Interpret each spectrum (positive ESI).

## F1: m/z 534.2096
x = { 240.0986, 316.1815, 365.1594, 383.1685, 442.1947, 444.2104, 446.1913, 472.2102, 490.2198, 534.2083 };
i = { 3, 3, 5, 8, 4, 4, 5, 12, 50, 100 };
label = ["", "", "", "", "", "", "", "C27H31NNaO5+ loss of CH2O3", "C27H33NNaO6+ loss of CO2", "C28H33NNaO8+ precursor"]
Assignment: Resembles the [M+Na]+ spectrum of Cytochalasine (CC1CC=CC2C3OC3(C)C(C)C3C(Cc4ccccc4)N=C(O)C23OC(=O)OC=CC(C)(O)C1=O, m/z 518.2149); the precursor differs by +O. Formula C28H33NO8, [M+Na]+. Probably an extra oxygen (hydroxylated or oxidized form); the site is not known. The link is tentative. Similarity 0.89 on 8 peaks. Observed at 2.8 min.

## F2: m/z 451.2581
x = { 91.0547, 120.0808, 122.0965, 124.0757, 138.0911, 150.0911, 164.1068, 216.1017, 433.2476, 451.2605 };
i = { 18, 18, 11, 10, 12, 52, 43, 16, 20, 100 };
label = ["C7H7+", "C8H10N+", "C8H12N+", "C7H10NO+", "C8H12NO+", "C9H12NO+", "C10H14NO+", "C13H14NO2+", "C27H33N2O3+ loss of H2O", "C27H35N2O4+ precursor"]
Assignment: Ion formula C27H35N2O4+; adduct and structure open. Confidence 0.99. Observed at 2.9 min.

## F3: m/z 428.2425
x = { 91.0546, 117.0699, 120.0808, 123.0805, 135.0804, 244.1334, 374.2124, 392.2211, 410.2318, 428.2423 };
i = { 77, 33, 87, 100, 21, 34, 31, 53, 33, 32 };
label = ["C7H7+", "C9H9+", "C8H10N+", "C8H11O+", "C9H11O+", "C15H18NO2+", "C25H28NO2+ loss of 3 H2O", "C25H30NO3+ loss of 2 H2O", "C25H32NO4+ loss of H2O", "C25H34NO5+ precursor"]
Assignment: Ion formula C25H34NO5+; adduct and structure open. Confidence 1.00. Observed at 2.8 min.

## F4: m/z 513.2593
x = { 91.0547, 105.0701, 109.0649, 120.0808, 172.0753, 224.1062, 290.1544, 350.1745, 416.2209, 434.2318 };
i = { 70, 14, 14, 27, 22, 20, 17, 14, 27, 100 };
label = ["C7H7+", "C8H9+", "C7H9O+", "C8H10N+", "C11H10NO+", "C12H16O4+•", "C20H20NO+", "C22H24NO3+", "", ""]
Assignment: Likely formula C28H33NO7 ([M+NH4]+, ion C28H37N2O7+). Confidence 0.99. Observed at 2.9 min.
Possible structures for C28H33NO7 [M+NH4]+ (probability): CC1=C(C)C2C(Cc3ccccc3)NC(=O)C23OC(=O)OC=CC(C)(O)C(=O)C(C)CC=CC3C1O (0.08); Cytochalasine, CC1CC=CC2C3OC3(C)C(C)C3C(Cc4ccccc4)NC(=O)C23OC(=O)OC=CC(C)(O)C1=O (0.07); something else (0.85)

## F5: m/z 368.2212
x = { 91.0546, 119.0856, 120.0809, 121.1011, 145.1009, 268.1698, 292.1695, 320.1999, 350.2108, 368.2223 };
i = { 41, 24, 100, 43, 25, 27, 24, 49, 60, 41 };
label = ["C7H7+", "C9H11+", "C8H10N+", "C9H13+", "C11H13+", "C18H22NO+", "C20H22NO+ loss of C3H8O2", "C22H26NO+ loss of CH4O2", "C23H28NO2+ loss of H2O", "C23H30NO3+ precursor"]
Assignment: Tentative composition C23H30NO3+. Confidence 0.83. Observed at 2.8 min.

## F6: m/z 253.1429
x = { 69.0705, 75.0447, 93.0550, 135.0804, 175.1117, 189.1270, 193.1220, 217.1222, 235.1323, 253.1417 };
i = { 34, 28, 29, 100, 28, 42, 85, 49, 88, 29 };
label = ["C5H9+", "C3H7O2+", "C3H9O3+", "C9H11O+", "C12H15O+ loss of C2H6O3", "C13H17O+ loss of CH2O2 + H2O", "C12H17O2+ loss of C2H4O2", "C14H17O2+ loss of 2 H2O", "C14H19O3+ loss of H2O", "C14H21O4+ precursor"]
Assignment: Likely formula C14H20O4 ([M+H]+, ion C14H21O4+). Confidence 0.91. Observed at 2.9 min.

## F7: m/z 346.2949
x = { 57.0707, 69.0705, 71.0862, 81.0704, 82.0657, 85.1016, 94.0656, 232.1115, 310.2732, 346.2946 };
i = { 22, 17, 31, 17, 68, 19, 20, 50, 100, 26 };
label = ["C4H9+", "C5H9+", "C5H11+", "C6H9+", "C5H8N+", "C6H13+", "C6H8N+", "", "C19H36NO2+ loss of 2 H2O", "C19H40NO4+ precursor"]
Assignment: Likely formula C19H39NO4 ([M+H]+, ion C19H40NO4+). Confidence 0.97. Observed at 2.9 min.

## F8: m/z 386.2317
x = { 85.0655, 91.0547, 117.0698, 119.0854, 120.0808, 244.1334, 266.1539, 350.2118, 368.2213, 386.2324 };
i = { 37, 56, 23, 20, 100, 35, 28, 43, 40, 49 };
label = ["C5H9O+", "C7H7+", "C9H9+", "C9H11+", "C8H10N+", "C15H18NO2+", "C18H20NO+", "C23H28NO2+ loss of 2 H2O", "C23H30NO3+ loss of H2O", "C23H32NO4+ precursor"]
Assignment: Ion formula C23H32NO4+; adduct and structure open. Confidence 1.00. Observed at 2.8 min.

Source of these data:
Organism: Solanum tuberosum
MS platform: Orbitrap
Sample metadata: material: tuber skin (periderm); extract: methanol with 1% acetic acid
